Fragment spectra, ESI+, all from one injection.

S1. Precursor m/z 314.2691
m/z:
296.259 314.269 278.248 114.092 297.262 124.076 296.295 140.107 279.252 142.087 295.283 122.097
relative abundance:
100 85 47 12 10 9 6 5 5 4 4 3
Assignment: C18H36NO3+; most likely C18H35NO3 as [M+H]+. No structure assigned. (p = 0.91). tR 5.8 min.
Assigned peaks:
- m/z 314.269 C18H36NO3+ precursor
- m/z 296.259 C18H34NO2+ (loss of H2O)
- m/z 278.248 C18H32NO+ (loss of 2 H2O)
- m/z 142.087 C7H12NO2+
- m/z 140.107 C8H14NO+
- m/z 124.076 C7H10NO+
- m/z 114.092 C6H12NO+

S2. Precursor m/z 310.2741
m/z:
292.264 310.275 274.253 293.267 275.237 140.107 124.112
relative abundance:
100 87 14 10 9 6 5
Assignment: Composition C19H36NO2+; not identified further. (p = 1.00). tR 5.8 min.
Assigned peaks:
- m/z 310.275 C19H36NO2+ precursor
- m/z 292.264 C19H34NO+ (loss of H2O)
- m/z 275.237 C19H31O+ (loss of H2O + NH3)
- m/z 274.253 C19H32N+ (loss of 2 H2O)
- m/z 140.107 C8H14NO+
- m/z 124.112 C8H14N+

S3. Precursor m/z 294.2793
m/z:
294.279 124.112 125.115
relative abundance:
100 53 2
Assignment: Composition C19H36NO+; not identified further. (p = 0.99). tR 5.9 min.
Assigned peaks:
- m/z 294.279 C19H36NO+ precursor
- m/z 124.112 C8H14N+

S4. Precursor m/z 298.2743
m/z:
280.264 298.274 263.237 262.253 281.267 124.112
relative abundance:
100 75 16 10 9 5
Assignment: Composition C18H36NO2+; not identified further. (p = 1.00). tR 5.8 min.
Assigned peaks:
- m/z 298.274 C18H36NO2+ precursor
- m/z 280.264 C18H34NO+ (loss of H2O)
- m/z 263.237 C18H31O+ (loss of H2O + NH3)
- m/z 262.253 C18H32N+ (loss of 2 H2O)
- m/z 124.112 C8H14N+

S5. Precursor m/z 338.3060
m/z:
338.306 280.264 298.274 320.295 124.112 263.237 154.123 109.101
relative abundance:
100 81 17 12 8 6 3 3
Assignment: Composition C21H40NO2+; not identified further. (p = 0.99). tR 5.8 min.
Assigned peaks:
- m/z 338.306 C21H40NO2+ precursor
- m/z 320.295 C21H38NO+ (loss of H2O)
- m/z 298.274 C18H36NO2+ (loss of C3H4)
- m/z 280.264 C18H34NO+ (loss of C3H6O)
- m/z 263.237 C18H31O+ (loss of C3H9NO)
- m/z 124.112 C8H14N+

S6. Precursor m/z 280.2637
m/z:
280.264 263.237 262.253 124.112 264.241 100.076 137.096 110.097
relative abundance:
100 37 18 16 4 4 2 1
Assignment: Composition C18H34NO+; not identified further. (p = 1.00). tR 5.8 min.
Assigned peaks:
- m/z 280.264 C18H34NO+ precursor
- m/z 263.237 C18H31O+ (loss of NH3)
- m/z 262.253 C18H32N+ (loss of H2O)
- m/z 137.096 C9H13O+
- m/z 124.112 C8H14N+
- m/z 100.076 C5H10NO+

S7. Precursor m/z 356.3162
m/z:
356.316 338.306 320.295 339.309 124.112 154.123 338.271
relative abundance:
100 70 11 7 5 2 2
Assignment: C21H42NO3+; most likely C21H41NO3 as [M+H]+. No structure assigned. (p = 0.94). tR 5.7 min.
Assigned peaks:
- m/z 356.316 C21H42NO3+ precursor
- m/z 338.306 C21H40NO2+ (loss of H2O)
- m/z 320.295 C21H38NO+ (loss of 2 H2O)
- m/z 124.112 C8H14N+

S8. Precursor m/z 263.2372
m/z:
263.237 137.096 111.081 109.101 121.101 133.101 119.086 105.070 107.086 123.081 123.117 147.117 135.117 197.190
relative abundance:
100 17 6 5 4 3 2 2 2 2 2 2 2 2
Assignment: Composition C18H31O+; not identified further. (p = 1.00). tR 5.8 min.
Assigned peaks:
- m/z 263.237 C18H31O+ precursor
- m/z 197.190 C13H25O+ (loss of C5H6)
- m/z 147.117 C11H15+
- m/z 137.096 C9H13O+
- m/z 135.117 C10H15+
- m/z 133.101 C10H13+
- m/z 123.117 C9H15+
- m/z 123.081 C8H11O+
- m/z 121.101 C9H13+
- m/z 119.086 C9H11+
- m/z 111.081 C7H11O+
- m/z 109.101 C8H13+
- m/z 107.086 C8H11+
- m/z 105.070 C8H9+

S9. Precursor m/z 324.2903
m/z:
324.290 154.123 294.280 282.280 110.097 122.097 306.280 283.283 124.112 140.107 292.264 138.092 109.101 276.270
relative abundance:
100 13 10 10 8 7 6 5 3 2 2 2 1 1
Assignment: C20H38NO2+; most likely C20H37NO2 as [M+H]+. No structure assigned. (p = 0.71). tR 5.8 min.
Assigned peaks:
- m/z 324.290 C20H38NO2+ precursor
- m/z 306.280 C20H36NO+ (loss of H2O)
- m/z 294.280 C19H36NO+ (loss of CH2O)
- m/z 292.264 C19H34NO+ (loss of CH4O)
- m/z 282.280 C18H36NO+ (loss of C2H2O)
- m/z 276.270 C19H34N+ (loss of CH4O2)
- m/z 154.123 C9H16NO+
- m/z 140.107 C8H14NO+
- m/z 138.092 C8H12NO+
- m/z 124.112 C8H14N+
- m/z 122.097 C8H12N+
- m/z 110.097 C7H12N+
- m/z 109.101 C8H13+

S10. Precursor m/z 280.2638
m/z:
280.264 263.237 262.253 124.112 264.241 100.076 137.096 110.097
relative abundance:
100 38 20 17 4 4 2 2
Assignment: Composition C18H34NO+; not identified further. (p = 1.00). tR 5.9 min.
Assigned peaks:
- m/z 280.264 C18H34NO+ precursor
- m/z 263.237 C18H31O+ (loss of NH3)
- m/z 262.253 C18H32N+ (loss of H2O)
- m/z 137.096 C9H13O+
- m/z 124.112 C8H14N+
- m/z 110.097 C7H12N+
- m/z 100.076 C5H10NO+

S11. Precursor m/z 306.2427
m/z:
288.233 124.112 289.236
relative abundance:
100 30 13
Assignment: Composition C19H32NO2+; not identified further. (p = 0.96). tR 5.8 min.
Assigned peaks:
- m/z 288.233 C19H30NO+ (loss of H2O)
- m/z 124.112 C8H14N+

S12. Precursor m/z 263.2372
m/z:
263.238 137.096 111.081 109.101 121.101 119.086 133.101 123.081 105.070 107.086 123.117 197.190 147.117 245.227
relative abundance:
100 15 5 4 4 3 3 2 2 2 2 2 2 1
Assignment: Composition C18H31O+; not identified further. (p = 1.00). tR 5.8 min.
Assigned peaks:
- m/z 263.238 C18H31O+ precursor
- m/z 245.227 C18H29+ (loss of H2O)
- m/z 197.190 C13H25O+ (loss of C5H6)
- m/z 147.117 C11H15+
- m/z 137.096 C9H13O+
- m/z 133.101 C10H13+
- m/z 123.117 C9H15+
- m/z 123.081 C8H11O+
- m/z 121.101 C9H13+
- m/z 119.086 C9H11+
- m/z 111.081 C7H11O+
- m/z 109.101 C8H13+
- m/z 107.086 C8H11+
- m/z 105.070 C8H9+

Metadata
Source: Streptomyces sp.
Mass spectrometer: Q Exactive
Study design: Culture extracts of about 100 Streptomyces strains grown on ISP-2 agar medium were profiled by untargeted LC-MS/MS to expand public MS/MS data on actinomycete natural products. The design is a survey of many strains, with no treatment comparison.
This injection: medium: ISP-2 agar; method: C18 reversed phase, positive mode DDA, Q Exactive; material: culture extract; time: 14 days; extract: methanol
Data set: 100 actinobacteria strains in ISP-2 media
Keywords: Streptomyces, Natural Products, Actinobacteria
